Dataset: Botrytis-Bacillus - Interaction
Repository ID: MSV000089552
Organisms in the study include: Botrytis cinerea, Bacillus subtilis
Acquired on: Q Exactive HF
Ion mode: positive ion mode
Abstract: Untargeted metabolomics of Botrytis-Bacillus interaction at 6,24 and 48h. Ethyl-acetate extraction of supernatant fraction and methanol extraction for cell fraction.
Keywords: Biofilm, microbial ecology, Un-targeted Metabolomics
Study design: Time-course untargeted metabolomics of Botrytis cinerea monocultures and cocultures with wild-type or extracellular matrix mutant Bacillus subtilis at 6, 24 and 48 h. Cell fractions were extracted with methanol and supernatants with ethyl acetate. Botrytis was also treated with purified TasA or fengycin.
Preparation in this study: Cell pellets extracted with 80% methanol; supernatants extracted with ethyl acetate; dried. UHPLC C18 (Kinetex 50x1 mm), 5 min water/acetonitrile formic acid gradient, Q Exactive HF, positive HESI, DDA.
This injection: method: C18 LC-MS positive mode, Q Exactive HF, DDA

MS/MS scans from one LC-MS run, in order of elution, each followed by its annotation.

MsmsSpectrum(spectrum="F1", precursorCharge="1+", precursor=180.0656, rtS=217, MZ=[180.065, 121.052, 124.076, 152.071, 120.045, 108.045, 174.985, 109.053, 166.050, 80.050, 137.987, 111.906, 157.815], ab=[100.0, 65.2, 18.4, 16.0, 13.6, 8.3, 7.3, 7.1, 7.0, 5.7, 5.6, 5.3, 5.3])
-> The ion is C9H10NO3+.
Fragment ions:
m/z 180.065 C9H10NO3+ precursor
m/z 166.050 C8H8NO3+ (loss of CH2)
m/z 152.071 C8H10NO2+ (loss of CO)
m/z 124.076 C7H10NO+ (loss of C2O2)
m/z 121.052 C7H7NO+•
m/z 120.045 C7H6NO+ (loss of C2H4O2)
m/z 109.053 C6H7NO+•
m/z 108.045 C6H6NO+ (loss of C3H4O2)
m/z 80.050 C5H6N+

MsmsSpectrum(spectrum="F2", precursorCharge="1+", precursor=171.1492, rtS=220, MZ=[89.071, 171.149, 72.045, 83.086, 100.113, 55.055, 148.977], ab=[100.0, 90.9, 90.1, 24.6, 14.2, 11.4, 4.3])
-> Ion C9H19N2O+, likely [M+H]+ of C9H18N2O; structure open.
Structure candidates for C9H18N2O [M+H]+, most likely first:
3-Cyclohexyl-1,1-dimethylurea, CN(C)C(=O)NC1CCCCC1 (0.28)
not listed (0.72)
Fragment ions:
m/z 171.149 C9H19N2O+ precursor
m/z 100.113 C6H14N+ (loss of C3H5NO)
m/z 89.071 C3H9N2O+ (loss of C6H10)
m/z 83.086 C6H11+ (loss of C3H8N2O)
m/z 72.045 C3H6NO+ (loss of C6H13N)
m/z 55.055 C4H7+

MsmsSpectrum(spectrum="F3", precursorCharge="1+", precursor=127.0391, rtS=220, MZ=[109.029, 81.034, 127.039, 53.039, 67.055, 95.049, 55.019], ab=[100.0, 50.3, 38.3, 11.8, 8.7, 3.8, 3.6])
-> The ion is C6H7O3+. May be an in-source fragment.
Fragment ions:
m/z 127.039 C6H7O3+ precursor
m/z 109.029 C6H5O2+ (loss of H2O)
m/z 81.034 C5H5O+ (loss of CH2O2)
m/z 53.039 C4H5+ (loss of C2H2O3)

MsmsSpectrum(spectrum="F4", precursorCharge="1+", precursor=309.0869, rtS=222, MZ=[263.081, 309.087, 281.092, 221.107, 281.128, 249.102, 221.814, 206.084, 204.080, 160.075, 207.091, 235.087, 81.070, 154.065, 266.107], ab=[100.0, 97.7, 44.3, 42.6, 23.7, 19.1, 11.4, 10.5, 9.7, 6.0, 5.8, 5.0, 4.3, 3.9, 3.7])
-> The ion is C17H13N2O4+.
Fragment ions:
m/z 309.087 C17H13N2O4+ precursor
m/z 281.092 C16H13N2O3+ (loss of CO)
m/z 263.081 C16H11N2O2+ (loss of CH2O2)
m/z 235.087 C15H11N2O+ (loss of C2H2O3)
m/z 221.107 C15H13N2+ (loss of C2O4)
m/z 206.084 C14H10N2+•
m/z 204.080 C15H10N+

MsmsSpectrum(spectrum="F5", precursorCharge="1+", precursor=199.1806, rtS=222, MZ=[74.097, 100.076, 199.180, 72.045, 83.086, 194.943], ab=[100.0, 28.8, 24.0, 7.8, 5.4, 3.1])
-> Ion C11H23N2O+, likely [M+H]+ of C11H22N2O; structure open.
Structure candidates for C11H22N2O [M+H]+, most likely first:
3-cyclohexyl-1,1-diethylurea, CCN(CC)C(=O)NC1CCCCC1 (0.20)
not listed (0.80)
Fragment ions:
m/z 199.180 C11H23N2O+ precursor
m/z 100.076 C5H10NO+ (loss of C6H13N)
m/z 83.086 C6H11+
m/z 74.097 C4H12N+
m/z 72.045 C3H6NO+

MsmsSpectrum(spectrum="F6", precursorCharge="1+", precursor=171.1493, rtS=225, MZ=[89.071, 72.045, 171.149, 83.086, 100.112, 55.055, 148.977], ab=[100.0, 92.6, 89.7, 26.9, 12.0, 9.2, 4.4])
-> Ion C9H19N2O+, likely [M+H]+ of C9H18N2O; structure open.
Structure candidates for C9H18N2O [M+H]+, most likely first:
3-Cyclohexyl-1,1-dimethylurea, CN(C)C(=O)NC1CCCCC1 (0.28)
not listed (0.72)
Fragment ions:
m/z 171.149 C9H19N2O+ precursor
m/z 100.112 C6H14N+ (loss of C3H5NO)
m/z 89.071 C3H9N2O+ (loss of C6H10)
m/z 83.086 C6H11+ (loss of C3H8N2O)
m/z 72.045 C3H6NO+ (loss of C6H13N)
m/z 55.055 C4H7+

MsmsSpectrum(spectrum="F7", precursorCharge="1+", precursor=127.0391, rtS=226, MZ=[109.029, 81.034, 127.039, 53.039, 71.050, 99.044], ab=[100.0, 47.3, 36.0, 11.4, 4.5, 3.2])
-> The ion is C6H7O3+. May be an in-source fragment.
Fragment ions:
m/z 127.039 C6H7O3+ precursor
m/z 109.029 C6H5O2+ (loss of H2O)
m/z 81.034 C5H5O+ (loss of CH2O2)
m/z 71.050 C4H7O+ (loss of C2O2)
m/z 53.039 C4H5+ (loss of C2H2O3)

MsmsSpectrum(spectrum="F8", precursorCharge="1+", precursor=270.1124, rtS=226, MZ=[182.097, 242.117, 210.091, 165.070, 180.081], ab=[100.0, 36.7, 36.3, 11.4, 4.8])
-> Ion C16H16NO3+, likely [M+H]+ of C16H15NO3; structure open.
Fragment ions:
m/z 242.117 C15H16NO2+ (loss of CO)
m/z 210.091 C14H12NO+ (loss of C2H4O2)
m/z 182.097 C13H12N+ (loss of C3H4O3)
m/z 180.081 C13H10N+ (loss of C3H6O3)
m/z 165.070 C13H9+
